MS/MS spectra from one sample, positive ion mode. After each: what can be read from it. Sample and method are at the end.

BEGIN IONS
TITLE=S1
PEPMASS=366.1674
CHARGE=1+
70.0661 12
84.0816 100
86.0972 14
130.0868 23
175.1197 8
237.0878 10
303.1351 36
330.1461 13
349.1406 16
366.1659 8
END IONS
Likely formula C17H23N3O6 ([M+H]+, ion C17H24N3O6+). Class: Carboxylic acids and derivatives. Elutes at 9.2 min.
Annotated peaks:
70.0661 = C4H8N+
84.0816 = C5H10N+
86.0972 = C5H12N+
130.0868 = C6H12NO2+
237.0878 = C11H13N2O4+
303.1351 = C16H19N2O4+ loss of CH5NO2
330.1461 = C17H20N3O4+ loss of 2 H2O
349.1406 = C17H21N2O6+ loss of NH3
366.1659 = precursor

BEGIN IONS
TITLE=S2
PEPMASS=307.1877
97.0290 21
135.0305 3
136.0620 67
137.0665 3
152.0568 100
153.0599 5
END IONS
Unassigned. Elutes at 8.8 min.

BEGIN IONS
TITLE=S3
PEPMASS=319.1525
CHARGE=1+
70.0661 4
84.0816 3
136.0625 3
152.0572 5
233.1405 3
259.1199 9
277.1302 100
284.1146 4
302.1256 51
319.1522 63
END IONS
Best ion formula, uncertain: C14H19N6O3+. Elutes at 9.4 min.
Annotated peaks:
152.0572 = C5H6N5O+
259.1199 = C13H15N4O2+ loss of CH4N2O
277.1302 = C13H17N4O3+ loss of CH2N2
284.1146 = C14H14N5O2+ loss of H2O + NH3
302.1256 = C14H16N5O3+ loss of NH3
319.1522 = precursor

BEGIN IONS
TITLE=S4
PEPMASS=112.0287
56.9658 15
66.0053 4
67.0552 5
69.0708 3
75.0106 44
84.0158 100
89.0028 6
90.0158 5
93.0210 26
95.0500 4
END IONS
Not annotated. Elutes at 1.2 min.

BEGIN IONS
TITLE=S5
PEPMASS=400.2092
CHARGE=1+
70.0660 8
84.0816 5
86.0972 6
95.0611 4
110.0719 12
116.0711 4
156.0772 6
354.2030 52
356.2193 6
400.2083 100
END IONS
Likely formula C18H29N3O7 ([M+H]+, ion C18H30N3O7+). Elutes at 9.5 min.
Annotated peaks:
70.0660 = C4H8N+
84.0816 = C5H10N+
86.0972 = C5H12N+
95.0611 = C5H7N2+
110.0719 = C5H8N3+
116.0711 = C5H10NO2+
156.0772 = C6H10N3O2+
354.2030 = C17H28N3O5+ loss of CH2O2
356.2193 = C17H30N3O5+ loss of CO2
400.2083 = precursor
Structure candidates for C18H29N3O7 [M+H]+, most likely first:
O=C(CCCCCCCC(=O)OCC(O)CO)NC(Cc1cnc[nH]1)C(=O)O (in silico) 0.12
CCC(CO)(CO)COC(=O)CCCCC(=O)NC(Cc1cnc[nH]1)C(=O)O (in silico) 0.04
not listed 0.84

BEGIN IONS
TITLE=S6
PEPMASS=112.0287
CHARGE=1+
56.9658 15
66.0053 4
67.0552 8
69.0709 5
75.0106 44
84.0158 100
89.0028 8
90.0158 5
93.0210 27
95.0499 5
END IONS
Unassigned. Elutes at 1.4 min.

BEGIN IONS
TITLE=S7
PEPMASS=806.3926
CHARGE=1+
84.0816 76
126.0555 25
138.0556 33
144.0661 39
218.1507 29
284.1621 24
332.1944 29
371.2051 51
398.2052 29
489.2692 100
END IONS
Likely formula C32H55N9O15 ([M+H]+, ion C32H56N9O15+). Elutes at 7.8 min.
Annotated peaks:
84.0816 = C5H10N+
126.0555 = C6H8NO2+
138.0556 = C7H8NO2+
144.0661 = C6H10NO3+
218.1507 = C9H20N3O3+
332.1944 = C13H26N5O5+

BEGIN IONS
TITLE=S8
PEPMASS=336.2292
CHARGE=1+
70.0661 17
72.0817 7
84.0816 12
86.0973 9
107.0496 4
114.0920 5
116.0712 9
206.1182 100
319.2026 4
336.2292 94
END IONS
Likely formula C18H29N3O3 ([M+H]+, ion C18H30N3O3+). Elutes at 9.0 min.
Annotated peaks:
70.0661 = C4H8N+
72.0817 = C4H10N+
84.0816 = C5H10N+
86.0973 = C5H12N+
107.0496 = C7H7O+
114.0920 = C6H12NO+
116.0712 = C5H10NO2+
206.1182 = C12H16NO2+
319.2026 = C18H27N2O3+ loss of NH3
336.2292 = precursor
Structure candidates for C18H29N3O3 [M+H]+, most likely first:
CC(=O)NCCCCNCCCNC(=O)CCc1ccc(O)cc1 (in silico) 0.15
CC(=O)NCCCNCCCCNC(=O)CCc1ccc(O)cc1 (in silico) 0.03
not listed 0.82

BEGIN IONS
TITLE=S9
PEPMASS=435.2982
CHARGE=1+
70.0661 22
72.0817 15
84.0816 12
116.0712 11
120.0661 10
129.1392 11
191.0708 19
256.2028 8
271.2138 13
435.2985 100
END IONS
Best formula C23H38N4O4 as [M+H]+; not identified further. Elutes at 8.4 min.
Annotated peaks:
70.0661 = C4H8N+
72.0817 = C4H10N+
84.0816 = C5H10N+
116.0712 = C5H10NO2+
120.0661 = C4H10NO3+
129.1392 = C7H17N2+
191.0708 = C11H11O3+
256.2028 = C13H26N3O2+
271.2138 = C13H27N4O2+
435.2985 = precursor

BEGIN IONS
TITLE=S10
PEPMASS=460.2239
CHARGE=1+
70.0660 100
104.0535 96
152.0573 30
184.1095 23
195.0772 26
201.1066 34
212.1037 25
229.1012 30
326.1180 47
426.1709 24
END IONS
Likely formula C19H33N5O6S ([M+H]+, ion C19H34N5O6S+). Elutes at 9.5 min.
Annotated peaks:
70.0660 = C4H8N+
104.0535 = C4H10NS+
152.0573 = C5H6N5O+
184.1095 = C8H14N3O2+
195.0772 = C9H11N2O3+
201.1066 = C9H17N2OS+
212.1037 = C9H14N3O3+
229.1012 = C10H17N2O2S+
326.1180 = C14H20N3O4S+
Structure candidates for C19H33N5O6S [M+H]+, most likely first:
CSCCC(NC(=O)C1CCCN1C(=O)C(N)CC(N)=O)C(=O)NC(C(=O)O)C(C)C (in silico) 0.12
not listed 0.88

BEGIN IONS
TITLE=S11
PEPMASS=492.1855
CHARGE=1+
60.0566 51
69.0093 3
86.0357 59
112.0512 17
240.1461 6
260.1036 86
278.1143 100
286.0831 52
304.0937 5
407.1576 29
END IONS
No confident match or formula. Elutes at 8.4 min.

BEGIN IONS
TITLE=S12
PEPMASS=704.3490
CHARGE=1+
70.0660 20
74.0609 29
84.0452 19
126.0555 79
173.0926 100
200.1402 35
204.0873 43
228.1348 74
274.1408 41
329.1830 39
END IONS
Likely formula C29H49N7O13 ([M+H]+, ion C29H50N7O13+). Elutes at 8.8 min.
Annotated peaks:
70.0660 = C4H8N+
74.0609 = C3H8NO+
84.0452 = C4H6NO+
126.0555 = C6H8NO2+
173.0926 = C7H13N2O3+
200.1402 = C9H18N3O2+
204.0873 = C8H14NO5+
228.1348 = C10H18N3O3+
274.1408 = C11H20N3O5+

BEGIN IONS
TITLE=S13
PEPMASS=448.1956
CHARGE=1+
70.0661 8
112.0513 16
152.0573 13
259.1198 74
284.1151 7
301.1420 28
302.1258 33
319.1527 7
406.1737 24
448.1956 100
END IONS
Likely formula C19H25N7O6 ([M+H]+, ion C19H26N7O6+). Class: Carboxylic acids and derivatives. Elutes at 9.4 min.
Annotated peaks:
70.0661 = C4H8N+
112.0513 = C4H6N3O+
152.0573 = C5H6N5O+
302.1258 = C14H16N5O3+
319.1527 = C14H19N6O3+
406.1737 = C18H24N5O6+ loss of CH2N2
448.1956 = precursor
Structure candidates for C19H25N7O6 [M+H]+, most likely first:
NC1=NC2NCC(CNc3ccc(C(=O)NC(CCC(=O)O)C(=O)O)cc3)NC2C(=O)N1 0.14
NC1(CNc2ccc(C(=O)NC(CCC(=O)O)C(=O)O)cc2)NC(=O)C2=C(NCCN2)N1 0.03
not listed 0.83

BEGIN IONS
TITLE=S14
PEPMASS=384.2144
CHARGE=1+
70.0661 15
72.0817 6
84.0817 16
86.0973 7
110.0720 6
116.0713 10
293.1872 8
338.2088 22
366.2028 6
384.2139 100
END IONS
Likely formula C18H29N3O6 ([M+H]+, ion C18H30N3O6+). Elutes at 9.5 min.
Annotated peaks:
70.0661 = C4H8N+
72.0817 = C4H10N+
84.0817 = C5H10N+
86.0973 = C5H12N+
110.0720 = C5H8N3+
116.0713 = C5H10NO2+
293.1872 = C16H25N2O3+ loss of C2H5NO3
338.2088 = C17H28N3O4+ loss of CH2O2
366.2028 = C18H28N3O5+ loss of H2O
384.2139 = precursor
Structure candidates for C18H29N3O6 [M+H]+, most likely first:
CCCNC(=O)C1OC1C(=O)NC(C(=O)N1CCCC1C(=O)O)C(C)CC 0.19
not listed 0.81

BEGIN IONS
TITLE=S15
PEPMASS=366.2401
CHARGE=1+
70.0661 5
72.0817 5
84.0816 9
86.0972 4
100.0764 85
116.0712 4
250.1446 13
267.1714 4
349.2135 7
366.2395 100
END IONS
Likely formula C19H31N3O4 ([M+H]+, ion C19H32N3O4+). Elutes at 9.2 min.
Annotated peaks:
70.0661 = C4H8N+
72.0817 = C4H10N+
84.0816 = C5H10N+
86.0972 = C5H12N+
100.0764 = C5H10NO+
116.0712 = C5H10NO2+
250.1446 = C14H20NO3+
267.1714 = C14H23N2O3+ loss of C5H9NO
349.2135 = C19H29N2O4+ loss of NH3
366.2395 = precursor
Structure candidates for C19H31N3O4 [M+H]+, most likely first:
COc1cc(CCC(=O)NCCCCNCCCNC(C)=O)ccc1O (in silico) 0.21
not listed 0.79

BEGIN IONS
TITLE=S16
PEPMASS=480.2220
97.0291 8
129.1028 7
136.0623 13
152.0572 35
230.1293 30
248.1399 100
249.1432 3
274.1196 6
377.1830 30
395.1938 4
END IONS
Not annotated. Elutes at 9.4 min.

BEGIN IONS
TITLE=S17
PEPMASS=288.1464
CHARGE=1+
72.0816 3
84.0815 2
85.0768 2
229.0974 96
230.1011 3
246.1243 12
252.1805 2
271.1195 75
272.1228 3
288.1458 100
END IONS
Best formula C14H17N5O2 as [M+H]+; not identified further. Elutes at 9.6 min.
Annotated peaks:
246.1243 = C13H16N3O2+ loss of CH2N2
271.1195 = C14H15N4O2+ loss of NH3
288.1458 = precursor

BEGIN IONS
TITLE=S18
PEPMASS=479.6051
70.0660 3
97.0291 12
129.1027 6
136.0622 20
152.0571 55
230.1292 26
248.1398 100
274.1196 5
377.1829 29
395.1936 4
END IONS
Unknown. Elutes at 9.4 min.

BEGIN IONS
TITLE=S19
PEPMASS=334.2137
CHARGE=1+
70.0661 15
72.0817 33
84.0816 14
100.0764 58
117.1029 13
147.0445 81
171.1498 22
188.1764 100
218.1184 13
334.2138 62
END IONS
The ion is C18H28N3O3+. Elutes at 9.5 min.
Annotated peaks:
70.0661 = C4H8N+
72.0817 = C4H10N+
84.0816 = C5H10N+
100.0764 = C5H10NO+
117.1029 = C5H13N2O+
147.0445 = C9H7O2+
171.1498 = C9H19N2O+
188.1764 = C9H22N3O+
218.1184 = C13H16NO2+
334.2138 = precursor

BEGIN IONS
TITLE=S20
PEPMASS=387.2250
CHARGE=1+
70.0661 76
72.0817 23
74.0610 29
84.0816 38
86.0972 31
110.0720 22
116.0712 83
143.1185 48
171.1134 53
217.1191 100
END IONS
Likely formula C17H30N4O6 ([M+H]+, ion C17H31N4O6+). Elutes at 9.3 min.
Annotated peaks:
70.0661 = C4H8N+
72.0817 = C4H10N+
74.0610 = C3H8NO+
84.0816 = C5H10N+
86.0972 = C5H12N+
110.0720 = C5H8N3+
116.0712 = C5H10NO2+
143.1185 = C7H15N2O+
171.1134 = C8H15N2O2+
217.1191 = C9H17N2O4+

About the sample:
Source: Mus musculus
Acquired on: Q-Exactive
Study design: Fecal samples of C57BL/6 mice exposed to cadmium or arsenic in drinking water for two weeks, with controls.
Strain: C57BL/6
Time: 2 weeks exposure
Material: feces
Method: nanoLC Q-Exactive positive DDA
Medium: drinking water
Data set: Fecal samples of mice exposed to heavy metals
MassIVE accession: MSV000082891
